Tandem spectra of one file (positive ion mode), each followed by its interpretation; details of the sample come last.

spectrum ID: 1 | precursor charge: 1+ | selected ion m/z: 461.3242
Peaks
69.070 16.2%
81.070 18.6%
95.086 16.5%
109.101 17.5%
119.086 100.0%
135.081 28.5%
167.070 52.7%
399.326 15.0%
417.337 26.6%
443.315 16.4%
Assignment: Fragments: 417.337 C27H45O3+, 167.070 C9H11O3+, 135.081 C9H11O+, 119.086 C9H11+. Composition C28H45O5+; not identified further. Class: Prenol lipids. Observed at 5.9 min.

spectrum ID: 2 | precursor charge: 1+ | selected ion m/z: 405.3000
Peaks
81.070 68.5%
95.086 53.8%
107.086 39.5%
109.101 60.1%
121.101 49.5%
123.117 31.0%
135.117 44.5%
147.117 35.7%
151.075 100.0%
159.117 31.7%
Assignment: Fragment formulas: 151.075 C9H11O2+, 135.117 C10H15+, 109.101 C8H13+, 107.086 C8H11+, 95.086 C7H11+, 81.070 C6H9+. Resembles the [M+H-H2O]+ spectrum of Obeticholic acid (CCC1C(O)C2C3CCC(C(C)CCC(=O)O)C3(C)CCC2C2(C)CCC(O)CC12, m/z 403.3207); the precursor differs by +O -CH2. Ion formula C25H41O4+. The formula is firmer than the structure. Observed at 5.5 min.

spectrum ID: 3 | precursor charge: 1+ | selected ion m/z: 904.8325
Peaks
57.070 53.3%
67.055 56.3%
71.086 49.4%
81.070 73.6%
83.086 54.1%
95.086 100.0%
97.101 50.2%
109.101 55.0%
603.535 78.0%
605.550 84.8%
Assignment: Fragments: 605.550 C39H73O4+, 95.086 C7H11+. Lipid: TG 54:2 (C57H106O6, [M+NH4]+). Sum composition; the individual chains are not resolved. Observed at 6.6 min.

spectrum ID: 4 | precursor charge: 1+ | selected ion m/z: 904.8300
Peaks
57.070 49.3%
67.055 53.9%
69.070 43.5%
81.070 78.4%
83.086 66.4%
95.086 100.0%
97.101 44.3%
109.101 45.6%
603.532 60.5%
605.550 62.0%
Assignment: Main product ions: 605.550 C39H73O4+, 603.532 C39H71O4+, 95.086 C7H11+, 83.086 C6H11+, 81.070 C6H9+, 67.055 C5H7+. triacylglycerol; TG 54:2; C57H106O6; [M+NH4]+. Observed at 7.5 min.

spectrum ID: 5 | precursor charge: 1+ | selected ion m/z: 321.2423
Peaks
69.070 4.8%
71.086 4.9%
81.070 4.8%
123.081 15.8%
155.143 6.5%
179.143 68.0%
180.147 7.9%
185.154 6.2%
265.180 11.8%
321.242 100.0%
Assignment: Composition C20H33O3+; not identified further. Observed at 5.9 min.

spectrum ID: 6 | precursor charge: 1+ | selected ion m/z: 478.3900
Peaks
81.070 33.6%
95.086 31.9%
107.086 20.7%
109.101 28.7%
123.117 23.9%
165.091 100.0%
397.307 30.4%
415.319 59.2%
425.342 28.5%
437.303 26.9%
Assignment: Fragments: 415.319 C27H43O3+, 165.091 C10H13O2+, 81.070 C6H9+. Ion C29H52NO4+, likely [M+NH4]+ of C29H48O4; structure open. Observed at 5.5 min.
Possible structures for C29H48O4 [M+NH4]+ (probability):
13'-carboxy-alpha-tocopherol, Cc1c(C)c2c(c(C)c1O)CCC(C)(CCCC(C)CCCC(C)CCCC(C)C(=O)O)O2 0.48
other 0.52

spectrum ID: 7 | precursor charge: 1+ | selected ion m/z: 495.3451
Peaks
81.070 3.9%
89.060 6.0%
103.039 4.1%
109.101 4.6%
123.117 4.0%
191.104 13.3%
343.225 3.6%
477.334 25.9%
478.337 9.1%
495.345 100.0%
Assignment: Fragments: 477.334 C30H46NaO3+, 191.104 C10H16NaO2+. Ion C30H48NaO4+, likely [M+Na]+ of C30H48O4; structure open. Class: Prenol lipids. Observed at 5.5 min.

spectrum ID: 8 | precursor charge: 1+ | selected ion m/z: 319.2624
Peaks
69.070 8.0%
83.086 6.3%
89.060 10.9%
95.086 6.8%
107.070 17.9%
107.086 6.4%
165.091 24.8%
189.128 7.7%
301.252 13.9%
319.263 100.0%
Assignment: Composition C21H35O2+; not identified further. Observed at 5.7 min.

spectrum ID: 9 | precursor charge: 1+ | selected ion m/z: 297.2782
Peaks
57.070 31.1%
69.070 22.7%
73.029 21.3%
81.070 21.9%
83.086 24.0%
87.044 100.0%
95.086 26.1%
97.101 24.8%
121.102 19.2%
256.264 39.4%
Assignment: Composition C19H37O2+; not identified further. Observed at 5.7 min.

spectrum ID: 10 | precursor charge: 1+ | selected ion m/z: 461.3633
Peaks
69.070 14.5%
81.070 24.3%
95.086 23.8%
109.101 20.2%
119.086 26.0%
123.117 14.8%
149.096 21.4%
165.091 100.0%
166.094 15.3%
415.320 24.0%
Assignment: Main product ions: 165.091 C10H13O2+, 119.086 C9H11+. Composition C29H49O4+; not identified further. Class: Prenol lipids. Observed at 5.5 min.

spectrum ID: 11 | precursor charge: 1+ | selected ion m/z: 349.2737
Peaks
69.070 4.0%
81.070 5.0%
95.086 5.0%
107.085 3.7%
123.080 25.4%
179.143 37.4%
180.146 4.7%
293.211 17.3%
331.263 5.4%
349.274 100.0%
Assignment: Composition C22H37O3+; not identified further. Observed at 5.4 min.

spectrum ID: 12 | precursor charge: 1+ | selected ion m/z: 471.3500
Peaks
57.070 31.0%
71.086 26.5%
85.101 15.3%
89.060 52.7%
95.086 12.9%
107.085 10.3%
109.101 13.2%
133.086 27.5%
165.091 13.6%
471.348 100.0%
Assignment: Fragments: 165.091 C10H13O2+, 109.101 C8H13+, 95.086 C7H11+, 85.101 C6H13+, 71.086 C5H11+, 57.070 C4H9+. Composition C30H47O4+; not identified further. Observed at 5.4 min.
Possible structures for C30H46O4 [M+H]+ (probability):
enoxolone, CC1(C(=O)O)CCC2(C)CCC3(C)C(=CC(=O)C4C5(C)CCC(O)C(C)(C)C5CCC43C)C2C1 0.11
Koetjapic acid, C=C(C)C1CCC2(C)C(CC=C3C4CC(C)(C(=O)O)CCC4(C)CCC32C)C1(C)CCC(=O)O 0.09
C=C(C)C1CCC2(C(=O)O)CCC3(C)C(CCC4C(C)(CCC(=O)O)C(C(=C)C)CCC43C)C12 0.06
other 0.74

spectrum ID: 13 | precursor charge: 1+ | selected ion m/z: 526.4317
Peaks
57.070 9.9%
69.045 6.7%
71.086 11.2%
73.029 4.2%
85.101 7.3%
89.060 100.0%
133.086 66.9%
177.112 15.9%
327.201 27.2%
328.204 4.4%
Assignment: Ion C27H60NO8+, likely [M+NH4]+ of C27H56O8; structure open. Class: Organooxygen compounds. Observed at 5.6 min.
Possible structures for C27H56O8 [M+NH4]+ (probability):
CCCCCCCCCCCCCOCCOCCOCCOCCOCCOCCOCCO 0.19
CCCCCCCCCCCC(C)OCCOCCOCCOCCOCCOCCOCCO (in silico) 0.10
other 0.71

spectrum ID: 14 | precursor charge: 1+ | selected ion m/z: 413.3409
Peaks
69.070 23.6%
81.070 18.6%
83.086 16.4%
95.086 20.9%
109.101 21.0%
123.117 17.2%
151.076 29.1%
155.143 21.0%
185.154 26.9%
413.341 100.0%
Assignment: Ion formula probably C28H45O2+. Observed at 5.6 min.

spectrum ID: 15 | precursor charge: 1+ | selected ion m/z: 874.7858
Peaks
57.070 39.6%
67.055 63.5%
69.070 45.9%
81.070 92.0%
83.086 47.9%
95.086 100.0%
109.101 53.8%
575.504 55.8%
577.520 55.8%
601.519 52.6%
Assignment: Fragments: 577.520 C37H69O4+, 575.504 C37H67O4+, 109.101 C8H13+, 95.086 C7H11+, 81.070 C6H9+, 67.055 C5H7+. [M+NH4]+ of TG 52:3, C55H100O6 (rule-based lipid annotation). Sum composition; the individual chains are not resolved. Observed at 6.6 min.

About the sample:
Source: Rattus norvegicus
MS platform: Q Exactive
Study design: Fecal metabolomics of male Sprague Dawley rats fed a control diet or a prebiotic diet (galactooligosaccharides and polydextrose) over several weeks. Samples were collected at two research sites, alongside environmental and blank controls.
Sample metadata: material: feces
Project: ONR RatStudy
Tags: Sleep Deprivation
Accession: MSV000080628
